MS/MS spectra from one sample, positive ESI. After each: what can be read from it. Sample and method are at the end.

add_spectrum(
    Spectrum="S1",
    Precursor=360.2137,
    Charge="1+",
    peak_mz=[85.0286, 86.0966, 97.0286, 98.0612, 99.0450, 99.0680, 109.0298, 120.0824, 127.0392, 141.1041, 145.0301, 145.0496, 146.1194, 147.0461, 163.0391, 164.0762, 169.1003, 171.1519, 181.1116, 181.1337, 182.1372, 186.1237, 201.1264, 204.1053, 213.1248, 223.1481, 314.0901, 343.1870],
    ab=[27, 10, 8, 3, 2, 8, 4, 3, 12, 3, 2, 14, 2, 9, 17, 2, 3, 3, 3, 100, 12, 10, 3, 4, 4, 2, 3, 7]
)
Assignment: Ion formula probably C16H30N3O6+. Elutes at 2.3 min.
Annotated peaks: 85.0286 C4H5O2+ | 86.0966 C5H12N+ | 97.0286 C5H5O2+ | 127.0392 C6H7O3+ | 145.0496 C6H9O4+ | 163.0391 C9H7O3+ | 181.1337 C10H17N2O+ | 186.1237 C8H16N3O2+ | 343.1870 C16H27N2O6+ (loss of NH3)

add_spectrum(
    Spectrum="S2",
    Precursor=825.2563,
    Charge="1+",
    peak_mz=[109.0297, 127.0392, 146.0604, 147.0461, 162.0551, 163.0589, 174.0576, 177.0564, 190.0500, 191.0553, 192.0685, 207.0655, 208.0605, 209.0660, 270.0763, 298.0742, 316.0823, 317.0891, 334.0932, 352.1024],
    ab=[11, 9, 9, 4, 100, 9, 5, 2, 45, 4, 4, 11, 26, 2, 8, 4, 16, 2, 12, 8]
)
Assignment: Unknown. Elutes at 2.3 min.

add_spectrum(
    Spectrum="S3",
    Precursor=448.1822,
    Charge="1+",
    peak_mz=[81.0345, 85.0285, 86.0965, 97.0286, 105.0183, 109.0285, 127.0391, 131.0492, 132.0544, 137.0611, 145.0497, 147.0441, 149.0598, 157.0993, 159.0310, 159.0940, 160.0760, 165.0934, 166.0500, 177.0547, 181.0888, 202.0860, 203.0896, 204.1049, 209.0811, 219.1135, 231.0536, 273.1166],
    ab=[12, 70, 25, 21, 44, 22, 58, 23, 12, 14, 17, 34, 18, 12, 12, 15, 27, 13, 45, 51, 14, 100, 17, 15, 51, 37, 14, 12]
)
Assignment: The ion is C19H30NO11+. Elutes at 2.4 min.
Annotated peaks: 81.0345 C5H5O+ | 85.0285 C4H5O2+ | 97.0286 C5H5O2+ | 105.0183 C3H5O4+ | 109.0285 C6H5O2+ | 127.0391 C6H7O3+ | 131.0492 C9H7O+ | 145.0497 C6H9O4+ | 147.0441 C9H7O2+ | 149.0598 C9H9O2+ | 159.0310 C9H5NO2+• | 160.0760 C10H10NO+ | 166.0500 C8H8NO3+ | 177.0547 C10H9O3+ | 181.0888 C13H11N+• | 202.0860 C12H12NO2+ | 209.0811 C11H13O4+ | 231.0536 C12H9NO4+•

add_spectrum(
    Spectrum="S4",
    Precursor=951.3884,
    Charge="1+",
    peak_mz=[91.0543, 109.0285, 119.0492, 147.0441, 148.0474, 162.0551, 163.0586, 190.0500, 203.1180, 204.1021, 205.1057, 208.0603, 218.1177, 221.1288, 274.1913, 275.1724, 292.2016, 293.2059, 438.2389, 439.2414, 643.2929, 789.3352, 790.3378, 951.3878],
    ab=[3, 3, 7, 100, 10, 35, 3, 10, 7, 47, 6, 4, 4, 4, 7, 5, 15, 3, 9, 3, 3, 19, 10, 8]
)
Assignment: No annotation. Elutes at 2.4 min.

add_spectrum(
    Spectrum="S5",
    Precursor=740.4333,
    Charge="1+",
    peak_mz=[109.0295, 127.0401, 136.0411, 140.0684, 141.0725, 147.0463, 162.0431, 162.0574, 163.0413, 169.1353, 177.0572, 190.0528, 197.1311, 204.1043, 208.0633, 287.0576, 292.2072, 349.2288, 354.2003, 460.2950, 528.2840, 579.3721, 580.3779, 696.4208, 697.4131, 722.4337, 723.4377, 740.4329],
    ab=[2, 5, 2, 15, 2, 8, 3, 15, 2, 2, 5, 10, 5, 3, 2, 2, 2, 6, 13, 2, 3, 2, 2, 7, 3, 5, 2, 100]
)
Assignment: Unknown. Elutes at 2.4 min.

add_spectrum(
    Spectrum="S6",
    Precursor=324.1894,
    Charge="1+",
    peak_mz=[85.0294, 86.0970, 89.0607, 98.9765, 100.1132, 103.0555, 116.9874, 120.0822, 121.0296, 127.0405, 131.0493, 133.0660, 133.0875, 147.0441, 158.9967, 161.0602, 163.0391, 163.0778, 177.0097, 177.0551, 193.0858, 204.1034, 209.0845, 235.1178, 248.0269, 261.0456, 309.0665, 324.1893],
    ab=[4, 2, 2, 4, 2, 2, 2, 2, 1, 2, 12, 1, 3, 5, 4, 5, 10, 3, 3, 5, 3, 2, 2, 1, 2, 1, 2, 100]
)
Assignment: Likely formula C14H27N3O4 ([M+Na]+, ion C14H27N3NaO4+). Another ion of the same compound would help confirm this. Elutes at 2.4 min.
Annotated peaks: 85.0294 C4H5O2+ | 86.0970 C5H12N+ | 100.1132 C6H14N+ | 131.0493 C9H7O+ | 147.0441 C9H7O2+ | 161.0602 C10H9O2+ | 163.0391 C9H7O3+ | 177.0551 C10H9O3+ | 193.0858 C11H13O3+ | 324.1893 precursor

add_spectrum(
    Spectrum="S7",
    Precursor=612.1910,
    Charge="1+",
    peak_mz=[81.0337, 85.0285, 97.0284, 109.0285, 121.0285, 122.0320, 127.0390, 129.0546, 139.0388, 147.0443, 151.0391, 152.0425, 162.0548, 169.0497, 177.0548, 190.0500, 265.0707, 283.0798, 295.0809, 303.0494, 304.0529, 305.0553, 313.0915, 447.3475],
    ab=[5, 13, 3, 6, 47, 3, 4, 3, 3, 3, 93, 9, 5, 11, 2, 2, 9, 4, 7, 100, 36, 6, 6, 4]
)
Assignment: The ion is C27H34NO15+. Class: Tannins. Elutes at 2.5 min.
Annotated peaks: 81.0337 C5H5O+ | 85.0285 C4H5O2+ | 109.0285 C6H5O2+ | 121.0285 C7H5O2+ | 127.0390 C6H7O3+ | 151.0391 C8H7O3+ | 162.0548 C9H8NO2+ | 169.0497 C8H9O4+ | 265.0707 C13H13O6+ | 295.0809 C14H15O7+ | 303.0494 C15H11O7+ | 313.0915 C14H17O8+

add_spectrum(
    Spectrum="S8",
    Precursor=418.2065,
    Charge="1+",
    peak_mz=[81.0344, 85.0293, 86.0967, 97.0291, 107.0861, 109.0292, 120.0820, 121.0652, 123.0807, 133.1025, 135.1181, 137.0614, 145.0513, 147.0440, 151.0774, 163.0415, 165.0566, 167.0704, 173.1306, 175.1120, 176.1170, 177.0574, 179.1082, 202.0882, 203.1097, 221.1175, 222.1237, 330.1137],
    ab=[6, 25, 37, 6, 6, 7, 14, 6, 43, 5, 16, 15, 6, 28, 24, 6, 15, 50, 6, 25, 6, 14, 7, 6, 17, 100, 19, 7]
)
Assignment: The ion is C19H32NO9+. Elutes at 2.5 min.
Annotated peaks: 81.0344 C5H5O+ | 85.0293 C4H5O2+ | 97.0291 C5H5O2+ | 107.0861 C8H11+ | 109.0292 C6H5O2+ | 121.0652 C8H9O+ | 123.0807 C8H11O+ | 147.0440 C9H7O2+ | 165.0566 C12H7N+• | 167.0704 C9H11O3+ | 175.1120 C12H15O+ | 177.0574 C13H7N+• | 221.1175 C13H17O3+

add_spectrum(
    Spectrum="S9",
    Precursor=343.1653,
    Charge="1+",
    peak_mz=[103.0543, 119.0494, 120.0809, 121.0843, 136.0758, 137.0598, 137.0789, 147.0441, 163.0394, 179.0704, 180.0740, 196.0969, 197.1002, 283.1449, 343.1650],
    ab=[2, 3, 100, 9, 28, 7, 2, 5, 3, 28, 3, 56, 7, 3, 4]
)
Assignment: Likely formula C19H22N2O4 ([M+H]+, ion C19H23N2O4+). Elutes at 2.5 min.
Annotated peaks: 120.0809 C8H10N+ | 136.0758 C8H10NO+ | 137.0598 C8H9O2+ | 147.0441 C9H7O2+ | 179.0704 C10H11O3+ | 196.0969 C10H14NO3+ | 343.1650 precursor
Chance of each structure for C19H22N2O4 [M+H]+: COC(=O)C(Cc1ccc(O)cc1)NC(=O)C(N)Cc1ccccc1 (in silico) 0.19 | other 0.81

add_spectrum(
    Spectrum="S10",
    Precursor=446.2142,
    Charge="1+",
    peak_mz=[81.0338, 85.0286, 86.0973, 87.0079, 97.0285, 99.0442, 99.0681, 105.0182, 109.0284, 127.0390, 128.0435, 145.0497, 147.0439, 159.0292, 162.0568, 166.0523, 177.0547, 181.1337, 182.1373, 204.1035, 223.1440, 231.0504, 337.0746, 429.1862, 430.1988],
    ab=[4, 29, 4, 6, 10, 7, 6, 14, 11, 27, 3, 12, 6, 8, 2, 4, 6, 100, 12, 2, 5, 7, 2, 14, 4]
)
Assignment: Level 4: C19H32N3O9+. Elutes at 2.7 min.
Annotated peaks: 81.0338 C5H5O+ | 85.0286 C4H5O2+ | 86.0973 C5H12N+ | 87.0079 C3H3O3+ | 97.0285 C5H5O2+ | 99.0442 C5H7O2+ | 105.0182 C3H5O4+ | 109.0284 C6H5O2+ | 127.0390 C6H7O3+ | 145.0497 C6H9O4+ | 147.0439 C9H7O2+ | 159.0292 C6H7O5+ | 177.0547 C10H9O3+ | 181.1337 C10H17N2O+ | 223.1440 C12H19N2O2+ | 231.0504 C9H11O7+ | 429.1862 C19H29N2O9+ (loss of NH3)

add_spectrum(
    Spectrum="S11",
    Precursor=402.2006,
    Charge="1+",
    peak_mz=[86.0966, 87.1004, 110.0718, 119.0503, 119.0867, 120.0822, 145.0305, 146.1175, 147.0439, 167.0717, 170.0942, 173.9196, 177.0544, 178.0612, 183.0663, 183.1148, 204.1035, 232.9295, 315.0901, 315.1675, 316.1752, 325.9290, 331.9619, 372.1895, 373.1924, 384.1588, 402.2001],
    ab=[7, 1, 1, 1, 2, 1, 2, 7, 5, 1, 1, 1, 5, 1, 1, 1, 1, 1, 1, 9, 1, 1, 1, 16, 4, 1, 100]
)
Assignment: Likely formula C19H29N3O5 ([M+Na]+, ion C19H29N3NaO5+). Another ion of the same compound would help confirm this. Elutes at 2.9 min.
Annotated peaks: 86.0966 C5H12N+ | 110.0718 C5H8N3+ | 146.1175 C7H16NO2+ | 147.0439 C9H7O2+ | 170.0942 C10H13NNa+ | 177.0544 C10H9O3+ | 315.1675 C16H24N2NaO3+ (loss of C3H5NO2) | 372.1895 C18H27N3NaO4+ (loss of CH2O) | 402.2001 precursor

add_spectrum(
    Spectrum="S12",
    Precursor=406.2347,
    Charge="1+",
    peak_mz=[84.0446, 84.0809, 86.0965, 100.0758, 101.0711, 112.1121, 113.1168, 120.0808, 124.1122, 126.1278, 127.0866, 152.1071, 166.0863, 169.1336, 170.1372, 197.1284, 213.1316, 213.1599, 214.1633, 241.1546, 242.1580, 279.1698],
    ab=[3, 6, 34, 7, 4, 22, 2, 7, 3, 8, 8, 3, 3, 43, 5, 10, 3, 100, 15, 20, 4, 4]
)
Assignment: Likely formula C21H31N3O5 ([M+H]+, ion C21H32N3O5+). Elutes at 2.9 min.
Annotated peaks: 84.0809 C5H10N+ | 86.0965 C5H12N+ | 100.0758 C5H10NO+ | 101.0711 C4H9N2O+ | 112.1121 C7H14N+ | 120.0808 C8H10N+ | 126.1278 C8H16N+ | 127.0866 C6H11N2O+ | 169.1336 C9H17N2O+ | 197.1284 C10H17N2O2+ | 213.1599 C11H21N2O2+ | 241.1546 C12H21N2O3+ | 279.1698 C15H23N2O3+

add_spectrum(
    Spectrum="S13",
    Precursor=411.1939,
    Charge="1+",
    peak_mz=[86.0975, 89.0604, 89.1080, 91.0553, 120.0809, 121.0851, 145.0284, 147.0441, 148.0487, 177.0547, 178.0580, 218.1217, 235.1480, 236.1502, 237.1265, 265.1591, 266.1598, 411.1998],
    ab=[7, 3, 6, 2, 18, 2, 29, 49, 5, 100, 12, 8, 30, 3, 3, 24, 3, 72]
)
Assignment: No annotation. Elutes at 3.1 min.

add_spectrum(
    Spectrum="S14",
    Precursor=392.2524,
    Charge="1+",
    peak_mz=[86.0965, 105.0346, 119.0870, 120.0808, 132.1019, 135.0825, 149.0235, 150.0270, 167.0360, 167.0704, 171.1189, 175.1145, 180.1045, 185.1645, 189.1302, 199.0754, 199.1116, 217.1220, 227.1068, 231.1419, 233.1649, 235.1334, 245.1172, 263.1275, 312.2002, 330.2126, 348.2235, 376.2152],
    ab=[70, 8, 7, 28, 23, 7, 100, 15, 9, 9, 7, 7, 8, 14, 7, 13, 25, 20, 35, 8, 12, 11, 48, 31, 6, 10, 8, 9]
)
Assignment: Likely formula C21H33N3O4 ([M+H]+, ion C21H34N3O4+). Elutes at 3.1 min.
Annotated peaks: 86.0965 C5H12N+ | 105.0346 C7H5O+ | 120.0808 C8H10N+ | 132.1019 C6H14NO2+ | 149.0235 C8H5O3+ | 167.0704 C9H11O3+ | 185.1645 C10H21N2O+ | 199.0754 C13H11O2+ | 199.1116 C14H15O+ | 217.1220 C14H17O2+ | 233.1649 C14H21N2O+ | 235.1334 C14H19O3+ | 245.1172 C15H17O3+ | 263.1275 C15H19O4+
Chance of each structure for C21H33N3O4 [M+H]+: COC(=O)C(Cc1ccccc1)NC(=O)C(NC(=O)C(N)CC(C)C)C(C)C (in silico) 0.11 | other 0.89

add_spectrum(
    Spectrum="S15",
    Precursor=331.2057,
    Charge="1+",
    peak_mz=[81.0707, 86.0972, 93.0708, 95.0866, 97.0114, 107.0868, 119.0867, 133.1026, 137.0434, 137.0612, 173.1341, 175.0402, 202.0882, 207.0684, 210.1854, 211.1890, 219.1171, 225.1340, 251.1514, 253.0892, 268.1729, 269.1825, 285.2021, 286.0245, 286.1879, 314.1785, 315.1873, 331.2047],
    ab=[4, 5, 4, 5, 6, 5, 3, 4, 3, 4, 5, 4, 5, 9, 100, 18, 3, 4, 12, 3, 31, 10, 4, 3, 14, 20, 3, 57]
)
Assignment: The ion is C16H31N2O3S+. Elutes at 3.1 min.
Annotated peaks: 81.0707 C6H9+ | 86.0972 C5H12N+ | 93.0708 C7H9+ | 95.0866 C7H11+ | 97.0114 C5H5S+ | 210.1854 C13H24NO+ | 268.1729 C15H26NOS+ (loss of CH5NO2) | 314.1785 C16H28NO3S+ (loss of NH3) | 331.2047 precursor

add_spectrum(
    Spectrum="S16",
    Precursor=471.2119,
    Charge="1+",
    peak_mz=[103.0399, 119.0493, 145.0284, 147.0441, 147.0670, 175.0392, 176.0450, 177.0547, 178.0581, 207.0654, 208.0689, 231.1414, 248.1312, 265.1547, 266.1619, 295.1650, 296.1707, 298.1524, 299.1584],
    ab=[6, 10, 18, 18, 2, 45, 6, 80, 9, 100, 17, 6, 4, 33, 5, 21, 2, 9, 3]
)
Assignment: Likely formula C25H30N2O7 ([M+H]+, ion C25H31N2O7+). Elutes at 3.2 min.
Annotated peaks: 103.0399 C4H7O3+ | 119.0493 C8H7O+ | 145.0284 C9H5O2+ | 147.0441 C9H7O2+ | 175.0392 C10H7O3+ | 177.0547 C10H9O3+ | 207.0654 C11H11O4+ | 265.1547 C14H21N2O3+ | 295.1650 C15H23N2O4+
Chance of each structure for C25H30N2O7 [M+H]+: COc1cc(C=CC(=O)NCCCCNC(=O)C=Cc2cc(OC)c(O)c(OC)c2)ccc1O (in silico) 0.16 | COc1cc(C=CC(=O)N(CCCCN)C(=O)C=Cc2cc(OC)c(O)c(OC)c2)ccc1O (in silico) 0.03 | other 0.81

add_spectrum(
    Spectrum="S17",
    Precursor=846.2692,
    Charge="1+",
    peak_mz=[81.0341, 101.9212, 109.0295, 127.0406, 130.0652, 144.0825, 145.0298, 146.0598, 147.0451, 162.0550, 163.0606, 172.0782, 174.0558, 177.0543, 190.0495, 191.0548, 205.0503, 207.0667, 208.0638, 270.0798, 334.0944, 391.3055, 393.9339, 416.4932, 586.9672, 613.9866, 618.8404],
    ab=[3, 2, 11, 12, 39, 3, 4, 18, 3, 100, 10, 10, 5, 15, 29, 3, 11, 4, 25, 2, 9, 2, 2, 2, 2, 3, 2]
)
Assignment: Unknown. Elutes at 3.6 min.

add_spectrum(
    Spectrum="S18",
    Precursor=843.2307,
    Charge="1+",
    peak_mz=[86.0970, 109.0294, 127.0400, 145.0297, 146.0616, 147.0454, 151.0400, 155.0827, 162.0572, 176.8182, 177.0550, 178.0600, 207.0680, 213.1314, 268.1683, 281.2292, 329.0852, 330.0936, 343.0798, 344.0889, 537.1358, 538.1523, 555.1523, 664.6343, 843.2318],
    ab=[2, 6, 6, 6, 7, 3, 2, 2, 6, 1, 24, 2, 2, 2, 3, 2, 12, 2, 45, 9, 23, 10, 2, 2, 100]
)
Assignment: Likely formula C38H44O20 ([M+Na]+, ion C38H44NaO20+). Class: Carboxylic acids and derivatives. Elutes at 3.7 min.
Annotated peaks: 109.0294 C6H5O2+ | 127.0400 C6H7O3+ | 177.0550 C10H9O3+ | 537.1358 C26H26NaO11+ | 843.2318 precursor
Chance of each structure for C38H44O20 [M+Na]+: Smiglaside C (Not validated), COc1cc(C=CC(=O)OCC2OC(CO)(OC3OC(COC(C)=O)C(OC(C)=O)C(O)C3OC(C)=O)C(OC(=O)C=Cc3ccc(O)c(OC)c3)C2O)ccc1O 0.24 | other 0.76

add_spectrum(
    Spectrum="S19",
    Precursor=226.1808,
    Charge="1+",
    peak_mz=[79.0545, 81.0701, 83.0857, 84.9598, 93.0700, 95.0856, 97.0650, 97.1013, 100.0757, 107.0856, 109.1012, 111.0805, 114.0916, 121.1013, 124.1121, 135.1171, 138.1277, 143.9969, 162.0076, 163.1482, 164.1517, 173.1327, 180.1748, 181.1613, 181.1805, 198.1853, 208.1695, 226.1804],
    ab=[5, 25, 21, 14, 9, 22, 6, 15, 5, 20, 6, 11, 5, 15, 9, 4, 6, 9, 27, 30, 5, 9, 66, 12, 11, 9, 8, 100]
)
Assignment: The ion is C13H24NO2+. Elutes at 3.7 min.
Annotated peaks: 79.0545 C6H7+ | 81.0701 C6H9+ | 83.0857 C6H11+ | 93.0700 C7H9+ | 95.0856 C7H11+ | 97.0650 C6H9O+ | 97.1013 C7H13+ | 100.0757 C5H10NO+ | 107.0856 C8H11+ | 109.1012 C8H13+ | 111.0805 C7H11O+ | 114.0916 C6H12NO+ | 121.1013 C9H13+ | 124.1121 C8H14N+ | 135.1171 C10H15+ (loss of C3H9NO2) | 138.1277 C9H16N+ (loss of C4H8O2) | 163.1482 C12H19+ (loss of CH5NO2) | 173.1327 C13H17+ (loss of 2 H2O + NH3) | 180.1748 C12H22N+ (loss of CH2O2) | 198.1853 C12H24NO+ (loss of CO) | 208.1695 C13H22NO+ (loss of H2O) | 226.1804 precursor
Chance of each structure: 13-amino-13-oxotridecanoic acid, NC(=O)CCCCCCCCCCCC(=O)O as [M+H-H2O]+ (in silico) 0.07 | 12-cyanododecanoic acid, N#CCCCCCCCCCCCC(=O)O as [M+H]+ 0.04 | other 0.89

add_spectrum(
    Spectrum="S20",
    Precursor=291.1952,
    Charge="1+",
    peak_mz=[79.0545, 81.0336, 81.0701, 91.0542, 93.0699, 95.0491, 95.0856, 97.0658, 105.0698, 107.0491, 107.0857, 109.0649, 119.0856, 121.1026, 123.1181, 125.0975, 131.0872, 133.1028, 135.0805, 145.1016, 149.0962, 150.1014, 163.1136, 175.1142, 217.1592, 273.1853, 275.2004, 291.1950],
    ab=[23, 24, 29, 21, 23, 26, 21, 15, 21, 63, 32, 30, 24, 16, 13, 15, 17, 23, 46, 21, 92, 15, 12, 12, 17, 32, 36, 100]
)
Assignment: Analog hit: FA 18:4;O | [M+H]+ | delta -2.0157 | -H2. That gives C18H26O3 ([M+H]+). The formula is firmer than the structure. Elutes at 4.4 min.
Annotated peaks: 79.0545 C6H7+ | 81.0336 C5H5O+ | 81.0701 C6H9+ | 91.0542 C7H7+ | 93.0699 C7H9+ | 95.0491 C6H7O+ | 95.0856 C7H11+ | 97.0658 C6H9O+ | 105.0698 C8H9+ | 107.0491 C7H7O+ | 107.0857 C8H11+ | 109.0649 C7H9O+ | 119.0856 C9H11+ | 135.0805 C9H11O+ | 145.1016 C11H13+ | 149.0962 C10H13O+ | 273.1853 C18H25O2+ (loss of H2O) | 291.1950 precursor

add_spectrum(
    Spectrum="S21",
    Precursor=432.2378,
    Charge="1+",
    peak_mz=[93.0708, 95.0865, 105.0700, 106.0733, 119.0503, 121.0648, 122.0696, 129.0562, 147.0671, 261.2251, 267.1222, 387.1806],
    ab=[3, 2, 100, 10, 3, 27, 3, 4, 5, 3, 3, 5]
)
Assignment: Likely formula C24H30O6 ([M+NH4]+, ion C24H34NO6+). Elutes at 4.4 min.
Annotated peaks: 105.0700 C8H9+ | 121.0648 C8H9O+ | 387.1806 C22H27O6+ (loss of C2H7N)

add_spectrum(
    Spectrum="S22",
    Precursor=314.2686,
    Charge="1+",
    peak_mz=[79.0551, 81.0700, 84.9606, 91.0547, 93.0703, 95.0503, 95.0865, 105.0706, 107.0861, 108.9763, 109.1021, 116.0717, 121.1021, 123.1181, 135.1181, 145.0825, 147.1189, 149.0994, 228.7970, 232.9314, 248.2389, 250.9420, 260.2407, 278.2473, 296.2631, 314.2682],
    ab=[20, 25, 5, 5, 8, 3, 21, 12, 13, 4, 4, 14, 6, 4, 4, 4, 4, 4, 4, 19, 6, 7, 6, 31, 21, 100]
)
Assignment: The ion is C18H36NO3+. Elutes at 4.4 min.
Annotated peaks: 79.0551 C6H7+ | 81.0700 C6H9+ | 91.0547 C7H7+ | 93.0703 C7H9+ | 95.0865 C7H11+ | 105.0706 C8H9+ | 107.0861 C8H11+ | 109.1021 C8H13+ | 116.0717 C5H10NO2+ | 121.1021 C9H13+ | 248.2389 C17H30N+ (loss of CH6O3) | 278.2473 C18H32NO+ (loss of 2 H2O) | 314.2682 precursor

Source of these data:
Sample origin: Zea mays
Mass spectrometer: Q-Exactive
Preparation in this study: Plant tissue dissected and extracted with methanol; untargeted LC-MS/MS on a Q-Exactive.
Treatment: untreated control
Material: corn plant tissue
Extract: methanol
Project: Corn-Bacillus Interaction V
Keywords: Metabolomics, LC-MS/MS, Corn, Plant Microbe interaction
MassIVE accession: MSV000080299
